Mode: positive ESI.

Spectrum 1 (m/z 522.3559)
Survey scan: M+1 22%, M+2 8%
184.0736 100 C5H15NO4P+
104.1077 59 C5H14NO+
86.0973 12 C5H12N+
522.3541 6 precursor
185.0771 5
504.3453 4
105.1110 3
Annotation: Level 3: LPC 18:1 | C26H52NO7P | [M+H]+. Eluted at 14.5 min. Energy setting: 30.

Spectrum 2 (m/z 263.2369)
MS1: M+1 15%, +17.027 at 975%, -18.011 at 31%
263.2369 100 precursor
81.0706 61 C6H9+
109.1021 53 C8H13+
95.0864 50 C7H11+
67.0551 33 C5H7+
245.2262 33 C18H29+
123.1176 29 C9H15+
141.0916 25
110.1458 24
110.0854 23
Annotation: Composition C18H31O+; not identified further. Eluted at 14.8 min. Energy setting: 30.

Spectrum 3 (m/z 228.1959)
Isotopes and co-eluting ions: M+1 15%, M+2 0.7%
95.0863 100 C7H11+
109.1019 77 C8H13+
175.1485 72 C13H19+
83.0864 48 C6H11+
81.0708 40 C6H9+
97.1019 34 C7H13+
193.1591 31 C13H21O+
67.0552 22 C5H7+
69.0708 21 C5H9+
133.1017 18 C10H13+
119.0861 15 C9H11+
111.0811 13 C7H11O+
151.1486 13 C11H19+
211.1700 11 C13H23O2+
Annotation: Composition C13H26NO2+; not identified further. Likely class: Fatty Acyls. Eluted at 19.8 min. Energy setting: 30.

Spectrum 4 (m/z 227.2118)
95.0863 100 C7H11+
175.1486 77
109.1019 69 C8H13+
83.0864 47 C6H11+
81.0707 38 C6H9+
97.1019 34 C7H13+
193.1592 32
67.0552 20 C5H7+
69.0708 19 C5H9+
133.1017 18
151.1484 14 C11H19+
119.0861 13 C9H11+
147.1172 12
111.0811 12 C7H11O+
Annotation: Composition C13H27N2O+; not identified further. Eluted at 20.8 min. Energy setting: 30.

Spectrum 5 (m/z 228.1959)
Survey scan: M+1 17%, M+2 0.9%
95.0863 100 C7H11+
109.1019 77 C8H13+
175.1486 74 C13H19+
83.0864 52 C6H11+
81.0707 41 C6H9+
97.1019 32 C7H13+
193.1591 29 C13H21O+
67.0552 23 C5H7+
133.1016 23 C10H13+
69.0708 21 C5H9+
151.1483 15 C11H19+
119.0861 15 C9H11+
111.0811 14 C7H11O+
147.1170 13 C11H15+
Annotation: Composition C13H26NO2+; not identified further. Likely class: Fatty Acyls. Eluted at 20.9 min. Energy setting: 30.

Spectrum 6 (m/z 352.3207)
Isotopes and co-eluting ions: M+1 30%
95.0859 100 C7H11+
335.2950 78 C22H39O2+
81.0705 64 C6H9+
109.1015 56 C8H13+
123.1173 30 C9H15+
247.1293 28
266.0967 27
83.0862 26 C6H11+
97.0653 24 C6H9O+
286.8810 23
69.0705 22 C5H9+
67.0550 22 C5H7+
58.0550 21
61.0510 20
Annotation: Composition C22H42NO2+; not identified further. Eluted at 15.0 min. Energy setting: 30.

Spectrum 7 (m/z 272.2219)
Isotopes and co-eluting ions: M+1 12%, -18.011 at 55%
209.1904 100 C14H25O+
95.0864 65 C7H11+
83.0865 64 C6H11+
109.1021 61 C8H13+
191.1799 61 C14H23+
69.0708 57 C5H9+
81.0706 53 C6H9+
121.1017 51 C9H13+
97.1020 43 C7H13+
208.9555 43
135.1174 43 C10H15+
67.0552 33 C5H7+
111.1175 29 C8H15+
57.0707 24 C4H9+
Annotation: Composition C15H30NO3+; not identified further. Eluted at 20.4 min. Energy setting: 30.

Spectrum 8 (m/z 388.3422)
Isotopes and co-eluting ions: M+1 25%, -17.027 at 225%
129.0551 100 C6H9O3+
147.0655 80 C6H11O4+
111.0449 36 C6H7O2+
101.0603 35 C5H9O2+
71.0864 24 C5H11+
57.0707 17 C4H9+ (*CCCC)
171.1019 17 C9H15O3+
315.1772 5
106.9507 5
274.0699 5
238.7913 5
68.9974 5 C3HO2+
130.0583 5
69.0702 4 C5H9+
Annotation: Best structure, with high confidence: Di(2-ethylhexyl) adipate, CCCCC(CC)COC(=O)CCCCC(=O)OCC(CC)CCCC (C22H42O4, [M+NH4]+). Likely class: Fatty Acyls. Eluted at 23.2 min. Energy setting: 30.
Candidates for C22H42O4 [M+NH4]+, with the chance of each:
  92% Di(2-ethylhexyl) adipate, CCCCC(CC)COC(=O)CCCCC(=O)OCC(CC)CCCC
  8% something else

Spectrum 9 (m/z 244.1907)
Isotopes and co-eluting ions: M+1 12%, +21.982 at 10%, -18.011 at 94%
81.0707 100 C6H9+
95.0864 88 C7H11+
107.0863 64 C8H11+
226.1807 59 C13H24NO2+
163.1482 58 C12H19+
93.0705 57 C7H9+
83.0865 56 C6H11+
67.0551 56 C5H7+
161.9699 54
131.0862 45 C10H11+
97.1018 43 C7H13+
79.0551 42 C6H7+
121.1016 41 C9H13+
114.9570 37
Annotation: Composition C13H26NO3+; not identified further. Eluted at 19.8 min. Energy setting: 30.
Candidates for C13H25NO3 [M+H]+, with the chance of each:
  13% 13-amino-13-oxotridecanoic acid, NC(=O)CCCCCCCCCCCC(=O)O (in silico)
  87% something else

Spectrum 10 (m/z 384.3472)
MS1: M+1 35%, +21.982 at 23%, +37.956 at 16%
338.3422 100 C22H44NO+
83.0865 62 C6H11+
97.1018 55 C7H13+
321.3144 47
69.0706 42 C5H9+
303.3056 39 C22H39+
339.3446 37
81.0704 34 C6H9+
71.0862 33 C5H11+
57.0708 33 C4H9+
95.0861 31 C7H11+
149.1334 30 C11H17+
174.9852 30
135.1171 29 C10H15+
Annotation: Likely formula C23H45NO3 ([M+H]+, ion C23H46NO3+). Eluted at 20.3 min. Energy setting: 30.
Candidates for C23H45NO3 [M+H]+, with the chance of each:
  14% 23-amino-23-oxotricosanoic acid, NC(=O)CCCCCCCCCCCCCCCCCCCCCC(=O)O
  86% something else

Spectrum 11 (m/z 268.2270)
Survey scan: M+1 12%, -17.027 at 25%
109.1019 100 C8H13+
95.0863 91 C7H11+
81.0706 69 C6H9+
184.9698 61
67.0548 55 C5H7+
123.1172 40 C9H15+
121.1016 33 C9H13+
251.2001 32
125.0965 30 C8H13O+
135.1177 25 C10H15+
83.0864 23 C6H11+
136.0623 21
84.9604 20
252.2051 19
Annotation: Composition C16H30NO2+; not identified further. Eluted at 16.9 min. Energy setting: 30.

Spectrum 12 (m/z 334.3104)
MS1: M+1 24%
95.0862 100 C7H11+
317.2839 94 C22H37O+
81.0706 89 C6H9+
109.1017 73 C8H13+
123.1174 52 C9H15+
67.0550 43 C5H7+
135.1171 41 C10H15+
149.1330 29 C11H17+
121.1015 26 C9H13+
232.9279 26
318.2898 24
334.3109 23 precursor
250.9389 22
83.0864 20 C6H11+
Annotation: Composition C22H40NO+; not identified further. Eluted at 20.6 min. Energy setting: 30.

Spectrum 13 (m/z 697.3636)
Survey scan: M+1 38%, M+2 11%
581.2440 100 C28H31F2N8O4+
525.1813 54 C24H23F2N8O4+
582.2471 31
393.0869 25
337.0242 25
637.3062 16 C32H39F2N8O4+
526.1845 15
469.1190 12 C20H15F2N8O4+
57.0708 8 C4H9+
147.1177 7
638.3104 6
83.0500 4
239.0472 3
Annotation: Formula C35H46F2N8O5 ([M+H]+), rings plus double bonds: 16. No structure assigned. Eluted at 16.5 min. Energy setting: 30.

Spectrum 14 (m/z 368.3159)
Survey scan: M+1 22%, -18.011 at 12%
81.0708 100 C6H9+
175.1486 84 C13H19+
123.1175 68 C9H15+
95.0862 61 C7H11+
350.3056 54 C22H40NO2+
67.0554 46 C5H7+
109.1020 41 C8H13+
193.1592 40 C13H21O+
83.0865 33 C6H11+
228.1956 32 C13H26NO2+
97.1018 31 C7H13+
211.1699 21 C13H23O2+
133.1016 15 C10H13+
69.0707 15 C5H9+
Annotation: Composition C22H42NO3+; not identified further. Eluted at 19.6 min. Energy setting: 30.

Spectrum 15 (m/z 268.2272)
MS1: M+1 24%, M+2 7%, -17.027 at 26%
109.1018 100 C8H13+
95.0862 90 C7H11+
81.0706 88 C6H9+
184.9700 70
251.2006 50 C16H27O2+
123.1176 49 C9H15+
67.0551 36 C5H7+
135.1174 34 C10H15+
121.1019 33 C9H13+
125.0962 29 C8H13O+
136.0619 24
83.0863 22 C6H11+
84.9606 22
107.0862 21 C8H11+
Annotation: Composition C16H30NO2+; not identified further. Eluted at 17.9 min. Energy setting: 30.

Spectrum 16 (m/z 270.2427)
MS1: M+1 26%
175.1486 100 C13H19+
95.0863 77 C7H11+
109.1019 61 C8H13+
193.1591 43 C13H21O+
83.0864 36 C6H11+
97.1019 34 C7H13+
81.0707 30 C6H9+
133.1015 21 C10H13+
211.1699 19 C13H23O2+
67.0553 18 C5H7+
69.0708 15 C5H9+
151.1483 15 C11H19+
119.0861 13 C9H11+
147.1174 12 C11H15+
Annotation: Composition C16H32NO2+; not identified further. Eluted at 19.6 min. Energy setting: 30.

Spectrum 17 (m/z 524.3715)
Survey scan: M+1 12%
184.0739 100 C5H15NO4P+
104.1075 70 C5H14NO+
442.0134 7
90.9772 7
191.1771 7
462.3499 6
185.1962 6
60.0819 6 C3H10N+
52.0785 6
Annotation: LPC 18:0, C26H54NO7P, [M+H]+; lysophosphatidylcholine by its class-specific fragments. Eluted at 18.0 min. Energy setting: 30.

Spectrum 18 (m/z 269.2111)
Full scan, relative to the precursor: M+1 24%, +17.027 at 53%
175.1485 100 C13H19+
95.0863 92 C7H11+
193.1592 61 C13H21O+
109.1019 58 C8H13+
81.0707 54 C6H9+
83.0864 45 C6H11+
228.1960 36
209.1540 33 C13H21O2+
97.1019 31 C7H13+
211.1695 26 C13H23O2+
67.0553 23 C5H7+
133.1019 23 C10H13+
69.0707 21 C5H9+
107.0865 20 C8H11+
Annotation: Ion formula probably C16H29O3+. Eluted at 20.7 min. Energy setting: 30.

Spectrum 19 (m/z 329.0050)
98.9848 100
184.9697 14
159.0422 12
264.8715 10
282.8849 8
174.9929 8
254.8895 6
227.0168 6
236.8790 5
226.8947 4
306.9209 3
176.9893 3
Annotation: Unassigned. Eluted at 19.4 min. Energy setting: 30.

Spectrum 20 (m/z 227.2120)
95.0863 100 C7H11+
109.1019 79 C8H13+
175.1486 78
83.0864 47 C6H11+
81.0707 41 C6H9+
193.1593 34
97.1019 33 C7H13+
67.0552 22 C5H7+
133.1017 21
69.0708 20 C5H9+
119.0861 16 C9H11+
151.1486 15 C11H19+
210.1856 13 C13H24NO+
147.1173 13
Annotation: Composition C13H27N2O+; not identified further. Eluted at 19.6 min. Energy setting: 30.

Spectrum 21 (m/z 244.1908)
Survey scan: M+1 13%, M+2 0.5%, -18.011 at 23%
163.1486 100 C12H19+
81.0707 69 C6H9+
83.0864 68 C6H11+
97.1019 68 C7H13+
181.1591 68 C12H21O+
95.0863 43 C7H11+
107.0862 39 C8H11+
121.1018 36 C9H13+
69.0708 30 C5H9+
67.0552 26 C5H7+
93.0707 19 C7H9+
111.0811 17 C7H11O+
79.0551 15 C6H7+
164.1519 15
Annotation: Likely formula C13H25NO3 ([M+H]+, ion C13H26NO3+). Likely class: Fatty Acyls. Eluted at 20.9 min. Energy setting: 30.
Candidates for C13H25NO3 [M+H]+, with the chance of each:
  13% 13-amino-13-oxotridecanoic acid, NC(=O)CCCCCCCCCCCC(=O)O (in silico)
  87% something else

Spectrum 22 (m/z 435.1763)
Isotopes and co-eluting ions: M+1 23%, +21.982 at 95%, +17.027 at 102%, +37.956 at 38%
93.0555 100 C3H9O3+
154.1231 100 C9H16NO+
171.1494 88 C9H19N2O+
132.0448 78 C8H6NO+
75.0448 75 C3H7O2+
57.0344 43 C3H5O+
90.9774 25
150.0555 20 C8H8NO2+
225.1027 18 C14H13N2O+
417.1682 17
269.0900 16 C12H15NO6+•
176.0775 13
141.9680 13
69.0254 12
Annotation: Composition C21H27N2O8+; not identified further. This ion alone may not settle the call. Eluted at 18.7 min. Energy setting: 30.

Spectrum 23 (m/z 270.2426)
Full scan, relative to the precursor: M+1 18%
175.1485 100 C13H19+
95.0863 91 C7H11+
109.1019 72 C8H13+
193.1593 53 C13H21O+
83.0863 48 C6H11+
81.0707 38 C6H9+
97.1019 33 C7H13+
67.0552 23 C5H7+
133.1018 22 C10H13+
211.1698 21 C13H23O2+
151.1486 18 C11H19+
119.0862 17 C9H11+
111.0811 16 C7H11O+
147.1171 15 C11H15+
Annotation: Composition C16H32NO2+; not identified further. Eluted at 20.7 min. Energy setting: 30.

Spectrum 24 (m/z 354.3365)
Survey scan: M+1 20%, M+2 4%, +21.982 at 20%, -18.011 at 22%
83.0864 100 C6H11+
97.1019 86 C7H13+
95.0861 74 C7H11+
69.0708 69 C5H9+
81.0705 56 C6H9+
109.1018 45 C8H13+
111.1174 37 C8H15+
67.0550 35 C5H7+
57.0707 34 C4H9+
135.1173 25 C10H15+
71.0861 24 C5H11+
161.1328 23 C12H17+
147.1172 20 C11H15+
121.1018 20 C9H13+
Annotation: Composition C22H44NO2+; not identified further. Eluted at 17.3 min. Energy setting: 30.

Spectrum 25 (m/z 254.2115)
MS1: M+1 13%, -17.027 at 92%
95.0863 100 C7H11+
109.1016 76 C8H13+
81.0705 58 C6H9+
238.2177 53
135.1170 44 C10H15+
93.0706 40 C7H9+
201.1644 39 C15H21+
121.1016 37 C9H13+
152.9470 36
159.1168 35 C12H15+
254.2116 32 precursor
219.1743 31 C15H23O+
133.1016 29 C10H13+
123.1176 27 C9H15+
Annotation: Composition C15H28NO2+; not identified further. Eluted at 20.4 min. Energy setting: 30.

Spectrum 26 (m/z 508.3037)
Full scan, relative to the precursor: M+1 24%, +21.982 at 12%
367.2843 100 C22H39O4+
368.2879 25
83.0861 8 C6H11+
95.0863 8 C7H11+
135.1171 7 C10H15+
81.0706 7 C6H9+
69.0706 6 C5H9+
109.1018 6 C8H13+
97.1017 5 C7H13+
121.1013 5 C9H13+
111.1176 4
367.3315 4
265.2538 4
67.0552 4
Annotation: Composition C24H47NO8P+; not identified further. Likely class: Glycerophospholipids. Eluted at 15.2 min. Energy setting: 30.

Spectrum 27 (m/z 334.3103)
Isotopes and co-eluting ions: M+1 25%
109.1019 100 C8H13+
81.0705 96 C6H9+
95.0862 85 C7H11+
317.2841 68 C22H37O+
67.0550 58 C5H7+
232.9266 41
121.1015 38 C9H13+
123.1170 31 C9H15+
137.1333 24 C10H17+
89.0604 23
107.0862 22 C8H11+
135.1164 22 C10H15+
97.1017 21 C7H13+
149.0239 21
Annotation: Composition C22H40NO+; not identified further. Eluted at 21.0 min. Energy setting: 30.

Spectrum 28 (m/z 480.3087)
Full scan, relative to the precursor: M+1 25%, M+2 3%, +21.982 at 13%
339.2897 100 C21H39O3+
340.2932 23
308.2935 13
62.0607 11 C2H8NO+
95.0860 11 C7H11+
150.8520 9
81.0710 8 C6H9+
125.9788 8
225.0455 8
97.1016 8 C7H13+
55.0521 7
154.9551 6
Annotation: [M+H]+ of LPE 18:1, C23H46NO7P (rule-based lipid annotation). The chain is known only by its carbons and double bonds. Eluted at 14.9 min. Energy setting: 30.

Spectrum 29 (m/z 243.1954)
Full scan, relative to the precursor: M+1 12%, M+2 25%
81.0708 100 C6H9+
95.0863 95 C7H11+
83.0864 54 C6H11+
107.0863 50 C8H11+
163.1486 49 C12H19+
67.0552 48 C5H7+
97.1019 42 C7H13+
93.0708 39 C7H9+
131.0861 35 C10H11+
226.1804 34
121.1018 34 C9H13+
69.0708 32 C5H9+
109.1020 31 C8H13+
79.0552 30 C6H7+
Annotation: Composition C14H27O3+; not identified further. Eluted at 19.6 min. Energy setting: 30.

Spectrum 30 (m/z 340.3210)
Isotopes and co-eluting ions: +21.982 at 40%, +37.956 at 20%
83.0862 100 C6H11+
97.1019 97 C7H13+
69.0705 70 C5H9+
95.0861 67 C7H11+
57.0707 50 C4H9+
111.1174 39 C8H15+
139.0726 31
81.0707 29 C6H9+
109.1021 28 C8H13+
175.1488 27 C13H19+
71.0866 27 C5H11+
55.0549 26 C4H7+
285.2888 24
67.0550 22 C5H7+
Annotation: Composition C21H42NO2+; not identified further. Eluted at 20.8 min. Energy setting: 30.

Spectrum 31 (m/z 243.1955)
163.1486 100 C12H19+
181.1591 70 C12H21O+
81.0707 65 C6H9+
97.1019 64 C7H13+
83.0864 61 C6H11+
95.0863 43 C7H11+
107.0863 33 C8H11+
121.1018 31 C9H13+
69.0708 26 C5H9+
67.0552 20 C5H7+
93.0707 19 C7H9+
111.0811 17 C7H11O+
97.0655 16 C6H9O+
109.1018 13 C8H13+
Annotation: Composition C14H27O3+; not identified further. Eluted at 20.7 min. Energy setting: 30.

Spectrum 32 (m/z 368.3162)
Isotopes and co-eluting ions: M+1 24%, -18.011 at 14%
81.0707 100 C6H9+
175.1486 72 C13H19+
95.0863 72 C7H11+
123.1175 48 C9H15+
109.1017 48 C8H13+
67.0552 41 C5H7+
350.3045 36
193.1593 35 C13H21O+
83.0862 34 C6H11+
97.1018 27 C7H13+
228.1964 24 C13H26NO2+
211.1689 16
133.1018 15 C10H13+
119.0858 14 C9H11+
Annotation: Composition C22H42NO3+; not identified further. Eluted at 20.8 min. Energy setting: 30.

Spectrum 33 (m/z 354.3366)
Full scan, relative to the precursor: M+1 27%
97.1017 100 C7H13+
81.0705 52 C6H9+
71.0864 50 C5H11+
95.0861 50 C7H11+
83.0860 49 C6H11+
111.1175 44 C8H15+
69.0707 40 C5H9+
224.9570 34
135.1176 33 C10H15+
248.9003 32
155.1439 28 C10H19O+
57.0709 27 C4H9+
258.8921 25
90.9771 25
Annotation: Composition C22H44NO2+; not identified further. Eluted at 16.8 min. Energy setting: 30.

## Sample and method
Study organism: Reticulitermes speratus
Instrument: Q Exactive
Sample: organism: Reticulitermes speratus; isolate: SQMC_MT552; sex: female; tissue: Secondary queen midgut content
